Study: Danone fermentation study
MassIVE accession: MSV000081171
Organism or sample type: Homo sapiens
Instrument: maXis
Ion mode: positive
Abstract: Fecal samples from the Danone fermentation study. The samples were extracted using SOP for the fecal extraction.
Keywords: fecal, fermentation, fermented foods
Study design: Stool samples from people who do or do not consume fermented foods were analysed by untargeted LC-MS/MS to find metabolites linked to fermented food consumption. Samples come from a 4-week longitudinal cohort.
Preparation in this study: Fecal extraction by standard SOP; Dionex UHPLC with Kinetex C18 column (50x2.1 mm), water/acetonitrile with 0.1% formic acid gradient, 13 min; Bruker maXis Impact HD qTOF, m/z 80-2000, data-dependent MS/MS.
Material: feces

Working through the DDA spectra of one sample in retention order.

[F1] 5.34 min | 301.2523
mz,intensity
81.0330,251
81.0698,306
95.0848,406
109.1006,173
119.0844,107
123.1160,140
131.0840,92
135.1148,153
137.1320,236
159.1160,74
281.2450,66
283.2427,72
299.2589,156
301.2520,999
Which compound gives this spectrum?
The ion is C21H33O+.
Assigned peaks: m/z 301.2520 C21H33O+ (precursor) | m/z 283.2427 C21H31+ (loss of H2O) | m/z 159.1160 C12H15+ (loss of C9H18O) | m/z 137.1320 C10H17+ (loss of C11H16O) | m/z 123.1160 C9H15+ (loss of C12H18O) | m/z 119.0844 C9H11+ (loss of C12H22O) | m/z 109.1006 C8H13+ (loss of C13H20O) | m/z 95.0848 C7H11+ | m/z 81.0698 C6H9+ | m/z 81.0330 C5H5O+

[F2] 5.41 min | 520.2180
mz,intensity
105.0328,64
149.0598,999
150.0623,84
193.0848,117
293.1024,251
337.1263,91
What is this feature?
Likely formula C26H30O10 ([M+NH4]+, ion C26H34NO10+). Class: Benzene and substituted derivatives.
Assigned peaks: m/z 337.1263 C17H21O7+ (loss of C9H13NO3) | m/z 293.1024 C15H17O6+ | m/z 193.0848 C11H13O3+ | m/z 149.0598 C9H9O2+ | m/z 105.0328 C7H5O+
Possible structures for C26H30O10 [M+NH4]+ (probability): O=C(CCC(=O)OCCOCCOC(=O)c1ccccc1)OCCOCCOC(=O)c1ccccc1 (in silico): 23% | none of these: 77%

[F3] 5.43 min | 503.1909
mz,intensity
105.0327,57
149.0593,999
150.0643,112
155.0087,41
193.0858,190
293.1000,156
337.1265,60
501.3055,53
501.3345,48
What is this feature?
Likely formula C26H30O10 ([M+H]+, ion C26H31O10+).
Assigned peaks: m/z 337.1265 C17H21O7+ (loss of C9H10O3) | m/z 293.1000 C15H17O6+ | m/z 193.0858 C11H13O3+ | m/z 149.0593 C9H9O2+ | m/z 105.0327 C7H5O+
Possible structures for C26H30O10 [M+H]+ (probability): O=C(CCC(=O)OCCOCCOC(=O)c1ccccc1)OCCOCCOC(=O)c1ccccc1 (in silico): 22% | none of these: 78%

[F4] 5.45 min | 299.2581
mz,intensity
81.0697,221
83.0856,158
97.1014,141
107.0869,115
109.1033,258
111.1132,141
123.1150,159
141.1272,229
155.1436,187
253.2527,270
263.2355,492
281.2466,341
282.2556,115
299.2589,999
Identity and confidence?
The ion is C18H35O3+.
Assigned peaks: m/z 299.2589 C18H35O3+ (precursor) | m/z 281.2466 C18H33O2+ (loss of H2O) | m/z 263.2355 C18H31O+ (loss of 2 H2O) | m/z 253.2527 C17H33O+ (loss of CH2O2) | m/z 155.1436 C10H19O+ (loss of C8H16O2) | m/z 141.1272 C9H17O+ (loss of C9H18O2) | m/z 97.1014 C7H13+ | m/z 83.0856 C6H11+ | m/z 81.0697 C6H9+
Possible structures for C18H34O3 [M+H]+ (probability): FA 18:1+1O, CCCCCCCCC1OC1CCCCCCCC(=O)O: 11% | none of these: 89%

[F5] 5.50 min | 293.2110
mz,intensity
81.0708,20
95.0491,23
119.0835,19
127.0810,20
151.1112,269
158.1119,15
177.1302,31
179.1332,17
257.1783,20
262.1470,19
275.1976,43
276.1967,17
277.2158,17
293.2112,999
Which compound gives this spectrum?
The ion is C18H29O3+.
Assigned peaks: m/z 293.2112 C18H29O3+ (precursor) | m/z 151.1112 C10H15O+ (loss of C8H14O2) | m/z 95.0491 C6H7O+ (loss of C12H22O2)

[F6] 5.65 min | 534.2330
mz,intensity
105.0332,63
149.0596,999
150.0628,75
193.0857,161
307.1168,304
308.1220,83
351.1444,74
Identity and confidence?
Likely formula C27H32O10 ([M+NH4]+, ion C27H36NO10+). Class: Benzene and substituted derivatives.
Assigned peaks: m/z 351.1444 C18H23O7+ (loss of C9H13NO3) | m/z 307.1168 C16H19O6+ | m/z 193.0857 C11H13O3+ | m/z 149.0596 C9H9O2+ | m/z 105.0332 C7H5O+
Possible structures for C27H32O10 [M+NH4]+ (probability): O=C(CCCC(=O)OCCOCCOC(=O)c1ccccc1)OCCOCCOC(=O)c1ccccc1 (in silico): 20% | none of these: 80%

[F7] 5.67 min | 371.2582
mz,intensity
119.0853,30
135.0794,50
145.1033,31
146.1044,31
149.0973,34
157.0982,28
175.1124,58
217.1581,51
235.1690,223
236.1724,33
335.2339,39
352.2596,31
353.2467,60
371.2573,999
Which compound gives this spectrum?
The ion is C24H35O3+.
Assigned peaks: m/z 371.2573 C24H35O3+ (precursor) | m/z 353.2467 C24H33O2+ (loss of H2O) | m/z 235.1690 C15H23O2+ (loss of C9H12O) | m/z 217.1581 C15H21O+ (loss of C9H14O2) | m/z 175.1124 C12H15O+ (loss of C12H20O2) | m/z 135.0794 C9H11O+ | m/z 119.0853 C9H11+

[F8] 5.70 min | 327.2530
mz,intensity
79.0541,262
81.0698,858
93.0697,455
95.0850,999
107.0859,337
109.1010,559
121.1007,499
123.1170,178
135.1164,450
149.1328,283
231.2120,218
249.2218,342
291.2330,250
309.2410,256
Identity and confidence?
Likely formula C19H34O4 ([M+H]+, ion C19H35O4+). Class: Fatty Acyls.
Assigned peaks: m/z 309.2410 C19H33O3+ (loss of H2O) | m/z 291.2330 C19H31O2+ (loss of 2 H2O) | m/z 249.2218 C17H29O+ (loss of C2H6O3) | m/z 149.1328 C11H17+ (loss of C8H18O4) | m/z 135.1164 C10H15+ (loss of C9H20O4) | m/z 123.1170 C9H15+ | m/z 121.1007 C9H13+ | m/z 109.1010 C8H13+ | m/z 107.0859 C8H11+ | m/z 95.0850 C7H11+ | m/z 93.0697 C7H9+ | m/z 81.0698 C6H9+ | m/z 79.0541 C6H7+
Possible structures for C19H34O4 [M+H]+ (probability): Avocadyne Acetate, C#CCCCCCCCCCCCC(O)CC(O)COC(C)=O: 30% | 1,2-dihydroxyheptadec-16-yn-4-yl acetate, C#CCCCCCCCCCCCC(CC(O)CO)OC(C)=O: 5% | none of these: 65%

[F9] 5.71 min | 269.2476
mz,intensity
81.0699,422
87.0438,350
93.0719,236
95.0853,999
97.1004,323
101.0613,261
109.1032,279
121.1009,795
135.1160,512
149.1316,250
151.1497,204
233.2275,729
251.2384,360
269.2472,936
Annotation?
The ion is C17H33O2+.
Assigned peaks: m/z 269.2472 C17H33O2+ (precursor) | m/z 135.1160 C10H15+ (loss of C7H18O2) | m/z 121.1009 C9H13+ (loss of C8H20O2) | m/z 97.1004 C7H13+ (loss of C10H20O2) | m/z 95.0853 C7H11+ (loss of C10H22O2) | m/z 87.0438 C4H7O2+ (loss of C13H26) | m/z 81.0699 C6H9+ (loss of C11H24O2)

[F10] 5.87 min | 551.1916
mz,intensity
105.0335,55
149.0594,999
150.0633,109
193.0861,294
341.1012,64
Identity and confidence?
Likely formula C30H30O10 ([M+H]+, ion C30H31O10+). Class: Benzene and substituted derivatives.
Assigned peaks: m/z 341.1012 C19H17O6+ | m/z 193.0861 C11H13O3+ | m/z 149.0594 C9H9O2+ | m/z 105.0335 C7H5O+
Possible structures for C30H30O10 [M+H]+ (probability): O=C(OCCOCCOC(=O)c1ccccc1C(=O)OCCOCCOC(=O)c1ccccc1)c1ccccc1 (in silico): 22% | none of these: 78%

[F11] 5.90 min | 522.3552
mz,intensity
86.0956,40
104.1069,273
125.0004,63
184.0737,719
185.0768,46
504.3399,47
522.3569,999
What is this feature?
Lipid: LPC 18:1 (C26H52NO7P, [M+H]+). The chain is known only by its carbons and double bonds.
Assigned peaks: m/z 522.3569 C26H53NO7P+ (precursor) | m/z 184.0737 C5H15NO4P+ | m/z 125.0004 C2H6O4P+ | m/z 104.1069 C5H14NO+ | m/z 86.0956 C5H12N+

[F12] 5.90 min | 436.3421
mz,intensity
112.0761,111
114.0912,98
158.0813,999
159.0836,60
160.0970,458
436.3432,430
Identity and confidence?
Tentative composition C26H46NO4+.
Assigned peaks: m/z 436.3432 C26H46NO4+ (precursor) | m/z 160.0970 C7H14NO3+ | m/z 158.0813 C7H12NO3+ | m/z 114.0912 C6H12NO+ | m/z 112.0761 C6H10NO+

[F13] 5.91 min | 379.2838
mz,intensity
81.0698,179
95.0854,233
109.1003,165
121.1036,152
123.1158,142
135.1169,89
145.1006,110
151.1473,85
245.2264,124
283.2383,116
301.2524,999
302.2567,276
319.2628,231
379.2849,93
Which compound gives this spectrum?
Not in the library, but it fragments like 1-Naphthalenepentanoic acid, decahydro-5-(methoxycarbonyl)-beta,5,8a-trimethyl-2-methylene- (C=C1CCC2C(C)(C(=O)OC)CCCC2(C)C1CCC(C)CC(=O)O) offset by +28.0313 = +C2H4. Ion C23H39O4+, neutral C23H38O4. The scaffold is a hypothesis.
Assigned peaks: m/z 379.2849 C23H39O4+ (precursor) | m/z 319.2628 C21H35O2+ (loss of C2H4O2) | m/z 301.2524 C21H33O+ (loss of C2H6O3) | m/z 245.2264 C18H29+ (loss of C5H10O4) | m/z 151.1473 C11H19+ | m/z 145.1006 C11H13+ | m/z 135.1169 C10H15+ | m/z 123.1158 C9H15+ | m/z 109.1003 C8H13+ | m/z 95.0854 C7H11+ | m/z 81.0698 C6H9+

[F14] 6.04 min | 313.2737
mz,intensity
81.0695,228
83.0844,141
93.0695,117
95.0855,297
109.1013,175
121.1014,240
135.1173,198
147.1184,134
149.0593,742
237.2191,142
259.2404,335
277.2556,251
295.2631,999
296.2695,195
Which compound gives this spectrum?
The ion is C19H37O3+.
Assigned peaks: m/z 295.2631 C19H35O2+ (loss of H2O) | m/z 259.2404 C19H31+ (loss of 3 H2O) | m/z 135.1173 C10H15+ (loss of C9H22O3) | m/z 121.1014 C9H13+ (loss of C10H24O3) | m/z 109.1013 C8H13+ | m/z 95.0855 C7H11+ | m/z 93.0695 C7H9+ | m/z 81.0695 C6H9+

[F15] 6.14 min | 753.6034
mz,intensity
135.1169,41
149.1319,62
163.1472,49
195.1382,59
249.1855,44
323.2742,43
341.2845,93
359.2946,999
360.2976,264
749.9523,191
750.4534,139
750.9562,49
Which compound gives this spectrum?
The ion is C48H81O6+. Class: Steroids and steroid derivatives.
Assigned peaks: m/z 359.2946 C24H39O2+ | m/z 341.2845 C24H37O+ | m/z 323.2742 C24H35+ | m/z 249.1855 C16H25O2+ | m/z 195.1382 C12H19O2+ | m/z 163.1472 C12H19+ | m/z 149.1319 C11H17+ | m/z 135.1169 C10H15+

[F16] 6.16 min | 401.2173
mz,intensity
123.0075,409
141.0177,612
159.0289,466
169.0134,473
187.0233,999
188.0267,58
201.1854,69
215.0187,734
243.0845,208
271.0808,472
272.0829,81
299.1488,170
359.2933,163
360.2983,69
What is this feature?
Likely formula C20H32O8 ([M+H]+, ion C20H33O8+). Class: Carboxylic acids and derivatives.
Assigned peaks: m/z 299.1488 C15H23O6+ (loss of C5H10O2) | m/z 271.0808 C12H15O7+ (loss of C8H18O) | m/z 215.0187 C8H7O7+ (loss of C12H26O) | m/z 201.1854 C12H25O2+ | m/z 187.0233 C7H7O6+ | m/z 169.0134 C7H5O5+ | m/z 159.0289 C6H7O5+ | m/z 141.0177 C6H5O4+

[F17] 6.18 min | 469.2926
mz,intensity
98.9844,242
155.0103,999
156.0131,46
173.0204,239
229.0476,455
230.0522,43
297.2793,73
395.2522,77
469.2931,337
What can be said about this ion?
Lipid LPG O-16:1 (C22H45O8P, [M+H]+); chains and positions are not fixed.
Assigned peaks: m/z 469.2931 C22H46O8P+ (precursor) | m/z 297.2793 C19H37O2+ (loss of C3H9O6P) | m/z 229.0476 C6H14O7P+ | m/z 173.0204 C3H10O6P+ | m/z 155.0103 C3H8O5P+ | m/z 98.9844 H4O4P+

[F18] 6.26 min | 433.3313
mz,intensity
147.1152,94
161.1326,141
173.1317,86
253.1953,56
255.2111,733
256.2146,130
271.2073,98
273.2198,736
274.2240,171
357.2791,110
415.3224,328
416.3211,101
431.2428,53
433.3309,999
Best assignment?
Likely formula C27H44O4 ([M+H]+, ion C27H45O4+).
Assigned peaks: m/z 433.3309 C27H45O4+ (precursor) | m/z 357.2791 C24H37O2+ (loss of C3H8O2) | m/z 273.2198 C19H29O+ (loss of C8H16O3) | m/z 255.2111 C19H27+ (loss of C8H18O4) | m/z 173.1317 C13H17+ | m/z 161.1326 C12H17+

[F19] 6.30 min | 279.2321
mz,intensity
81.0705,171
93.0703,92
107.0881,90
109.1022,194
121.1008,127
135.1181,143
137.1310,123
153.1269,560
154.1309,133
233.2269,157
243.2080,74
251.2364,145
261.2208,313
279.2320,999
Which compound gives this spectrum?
The ion is C18H31O2+.
Assigned peaks: m/z 279.2320 C18H31O2+ (precursor) | m/z 261.2208 C18H29O+ (loss of H2O) | m/z 251.2364 C17H31O+ (loss of CO) | m/z 233.2269 C17H29+ (loss of CH2O2) | m/z 153.1269 C10H17O+ (loss of C8H14O) | m/z 121.1008 C9H13+ (loss of C9H18O2) | m/z 93.0703 C7H9+ (loss of C11H22O2) | m/z 81.0705 C6H9+ (loss of C12H22O2)

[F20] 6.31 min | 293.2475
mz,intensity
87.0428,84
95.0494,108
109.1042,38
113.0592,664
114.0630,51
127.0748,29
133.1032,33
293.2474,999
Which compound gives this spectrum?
The ion is C19H33O2+.
Assigned peaks: m/z 293.2474 C19H33O2+ (precursor) | m/z 127.0748 C7H11O2+ (loss of C12H22) | m/z 113.0592 C6H9O2+ (loss of C13H24) | m/z 95.0494 C6H7O+ (loss of C13H26O)
Possible structures for C19H32O2 [M+H]+ (probability): 2-methyl-4-tetradec-13-enyl-2H-furan-5-one, C=CCCCCCCCCCCCCC1=CC(C)OC1=O: 7% | none of these: 93%

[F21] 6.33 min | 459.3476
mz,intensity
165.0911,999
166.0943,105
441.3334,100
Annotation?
The ion is C29H47O4+. Class: Prenol lipids.
Assigned peaks: m/z 441.3334 C29H45O3+ (loss of H2O) | m/z 165.0911 C10H13O2+

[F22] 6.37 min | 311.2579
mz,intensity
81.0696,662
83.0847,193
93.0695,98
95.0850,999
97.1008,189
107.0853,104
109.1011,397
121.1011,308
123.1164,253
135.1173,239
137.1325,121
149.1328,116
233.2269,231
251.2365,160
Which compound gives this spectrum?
The ion is C19H35O3+. Class: Fatty Acyls.
Assigned peaks: m/z 251.2365 C17H31O+ (loss of C2H4O2) | m/z 233.2269 C17H29+ (loss of C2H6O3) | m/z 149.1328 C11H17+ (loss of C8H18O3) | m/z 137.1325 C10H17+ (loss of C9H18O3) | m/z 135.1173 C10H15+ (loss of C9H20O3) | m/z 123.1164 C9H15+ (loss of C10H20O3) | m/z 121.1011 C9H13+ (loss of C10H22O3) | m/z 109.1011 C8H13+ | m/z 107.0853 C8H11+ | m/z 97.1008 C7H13+ | m/z 95.0850 C7H11+ | m/z 93.0695 C7H9+ | m/z 83.0847 C6H11+ | m/z 81.0696 C6H9+

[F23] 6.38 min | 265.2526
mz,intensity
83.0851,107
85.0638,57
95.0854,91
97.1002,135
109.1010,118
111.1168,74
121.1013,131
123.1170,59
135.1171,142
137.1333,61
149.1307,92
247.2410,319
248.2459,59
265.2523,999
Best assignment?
The ion is C18H33O+. Class: Fatty Acyls.
Assigned peaks: m/z 265.2523 C18H33O+ (precursor) | m/z 247.2410 C18H31+ (loss of H2O) | m/z 135.1171 C10H15+ (loss of C8H18O) | m/z 123.1170 C9H15+ (loss of C9H18O) | m/z 121.1013 C9H13+ (loss of C9H20O) | m/z 111.1168 C8H15+ (loss of C10H18O) | m/z 109.1010 C8H13+ (loss of C10H20O) | m/z 97.1002 C7H13+ (loss of C11H20O) | m/z 95.0854 C7H11+ (loss of C11H22O) | m/z 85.0638 C5H9O+ (loss of C13H24) | m/z 83.0851 C6H11+ (loss of C12H22O)

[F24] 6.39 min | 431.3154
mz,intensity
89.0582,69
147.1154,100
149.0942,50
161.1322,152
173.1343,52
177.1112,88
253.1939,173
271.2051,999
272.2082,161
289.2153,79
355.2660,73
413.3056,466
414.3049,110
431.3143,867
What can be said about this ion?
Likely formula C27H42O4 ([M+H]+, ion C27H43O4+). Class: Steroids and steroid derivatives.
Assigned peaks: m/z 431.3143 C27H43O4+ (precursor) | m/z 413.3056 C27H41O3+ (loss of H2O) | m/z 289.2153 C19H29O2+ (loss of C8H14O2) | m/z 271.2051 C19H27O+ (loss of C8H16O3) | m/z 253.1939 C19H25+ (loss of C8H18O4) | m/z 161.1322 C12H17+

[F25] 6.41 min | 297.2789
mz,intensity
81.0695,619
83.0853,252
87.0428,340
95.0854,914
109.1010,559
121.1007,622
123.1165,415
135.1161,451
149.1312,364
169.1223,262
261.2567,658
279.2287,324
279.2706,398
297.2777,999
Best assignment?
The ion is C19H37O2+.
Assigned peaks: m/z 297.2777 C19H37O2+ (precursor) | m/z 261.2567 C19H33+ (loss of 2 H2O) | m/z 169.1223 C10H17O2+ (loss of C9H20) | m/z 135.1161 C10H15+ (loss of C9H22O2) | m/z 123.1165 C9H15+ (loss of C10H22O2) | m/z 121.1007 C9H13+ (loss of C10H24O2) | m/z 109.1010 C8H13+ (loss of C11H24O2) | m/z 95.0854 C7H11+ | m/z 83.0853 C6H11+ | m/z 81.0695 C6H9+

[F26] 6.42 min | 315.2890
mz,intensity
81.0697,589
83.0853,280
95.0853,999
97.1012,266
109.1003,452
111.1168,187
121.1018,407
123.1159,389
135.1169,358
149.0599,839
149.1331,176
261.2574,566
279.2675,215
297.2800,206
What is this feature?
Likely formula C19H38O3 ([M+H]+, ion C19H39O3+).
Assigned peaks: m/z 279.2675 C19H35O+ (loss of 2 H2O) | m/z 261.2574 C19H33+ (loss of 3 H2O) | m/z 149.1331 C11H17+ (loss of C8H22O3) | m/z 135.1169 C10H15+ (loss of C9H24O3) | m/z 123.1159 C9H15+ (loss of C10H24O3) | m/z 121.1018 C9H13+ (loss of C10H26O3) | m/z 111.1168 C8H15+ | m/z 109.1003 C8H13+ | m/z 97.1012 C7H13+ | m/z 95.0853 C7H11+ | m/z 83.0853 C6H11+ | m/z 81.0697 C6H9+

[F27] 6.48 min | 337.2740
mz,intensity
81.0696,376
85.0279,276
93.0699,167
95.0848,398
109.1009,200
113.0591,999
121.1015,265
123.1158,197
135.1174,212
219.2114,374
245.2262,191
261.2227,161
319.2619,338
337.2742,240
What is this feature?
The ion is C21H37O3+.
Assigned peaks: m/z 337.2742 C21H37O3+ (precursor) | m/z 319.2619 C21H35O2+ (loss of H2O) | m/z 245.2262 C18H29+ (loss of C3H8O3) | m/z 219.2114 C16H27+ (loss of C5H10O3) | m/z 135.1174 C10H15+ | m/z 123.1158 C9H15+ | m/z 121.1015 C9H13+ | m/z 113.0591 C6H9O2+ | m/z 109.1009 C8H13+ | m/z 95.0848 C7H11+ | m/z 93.0699 C7H9+ | m/z 85.0279 C4H5O2+ | m/z 81.0696 C6H9+
Possible structures for C21H36O3 [M+H]+ (probability): CCCCCC=CCC=CCCCCCC=CC(=O)CC(O)CO (in silico): 14% | CCCCCCCCC=CC=C(C)C1CCCC(CC(=O)OC)O1: 3% | none of these: 83%

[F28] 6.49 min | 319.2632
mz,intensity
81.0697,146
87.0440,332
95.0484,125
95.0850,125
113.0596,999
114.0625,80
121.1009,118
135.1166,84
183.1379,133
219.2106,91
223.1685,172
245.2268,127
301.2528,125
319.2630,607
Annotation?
The ion is C21H35O2+.
Assigned peaks: m/z 319.2630 C21H35O2+ (precursor) | m/z 301.2528 C21H33O+ (loss of H2O) | m/z 245.2268 C18H29+ (loss of C3H6O2) | m/z 223.1685 C14H23O2+ (loss of C7H12) | m/z 219.2106 C16H27+ (loss of C5H8O2) | m/z 183.1379 C11H19O2+ (loss of C10H16) | m/z 135.1166 C10H15+ (loss of C11H20O2) | m/z 121.1009 C9H13+ (loss of C12H22O2) | m/z 113.0596 C6H9O2+ | m/z 95.0850 C7H11+ | m/z 95.0484 C6H7O+ | m/z 87.0440 C4H7O2+ | m/z 81.0697 C6H9+

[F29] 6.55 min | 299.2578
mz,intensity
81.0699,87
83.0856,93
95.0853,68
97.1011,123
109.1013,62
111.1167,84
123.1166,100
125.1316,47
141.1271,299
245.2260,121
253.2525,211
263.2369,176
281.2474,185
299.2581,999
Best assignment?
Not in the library, but it fragments like FA 18:2 offset by +18.0106 = +H2O. Ion formula C18H35O3+. The scaffold is a hypothesis.
Assigned peaks: m/z 299.2581 C18H35O3+ (precursor) | m/z 281.2474 C18H33O2+ (loss of H2O) | m/z 263.2369 C18H31O+ (loss of 2 H2O) | m/z 245.2260 C18H29+ (loss of 3 H2O) | m/z 141.1271 C9H17O+ (loss of C9H18O2) | m/z 125.1316 C9H17+ (loss of C9H18O3) | m/z 123.1166 C9H15+ (loss of C9H20O3) | m/z 111.1167 C8H15+ (loss of C10H20O3) | m/z 109.1013 C8H13+ (loss of C10H22O3) | m/z 97.1011 C7H13+ | m/z 95.0853 C7H11+ | m/z 83.0856 C6H11+ | m/z 81.0699 C6H9+

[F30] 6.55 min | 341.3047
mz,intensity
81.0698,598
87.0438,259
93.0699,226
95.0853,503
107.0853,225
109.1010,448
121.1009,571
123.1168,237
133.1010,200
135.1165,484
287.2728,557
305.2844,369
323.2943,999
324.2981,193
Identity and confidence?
Likely formula C21H40O3 ([M+H]+, ion C21H41O3+).
Assigned peaks: m/z 323.2943 C21H39O2+ (loss of H2O) | m/z 305.2844 C21H37O+ (loss of 2 H2O) | m/z 287.2728 C21H35+ (loss of 3 H2O) | m/z 135.1165 C10H15+ | m/z 133.1010 C10H13+ | m/z 123.1168 C9H15+ | m/z 121.1009 C9H13+ | m/z 109.1010 C8H13+ | m/z 107.0853 C8H11+ | m/z 95.0853 C7H11+ | m/z 93.0699 C7H9+ | m/z 87.0438 C4H7O2+ | m/z 81.0698 C6H9+
Possible structures for C21H40O3 [M+H]+ (probability): henicosa-12,15-diene-1,2,4-triol, CCCCCC=CCC=CCCCCCCCC(O)CC(O)CO: 27% | henicosa-12,15-diene-1,2,3-triol, CCCCCC=CCC=CCCCCCCCCC(O)C(O)CO: 5% | none of these: 68%
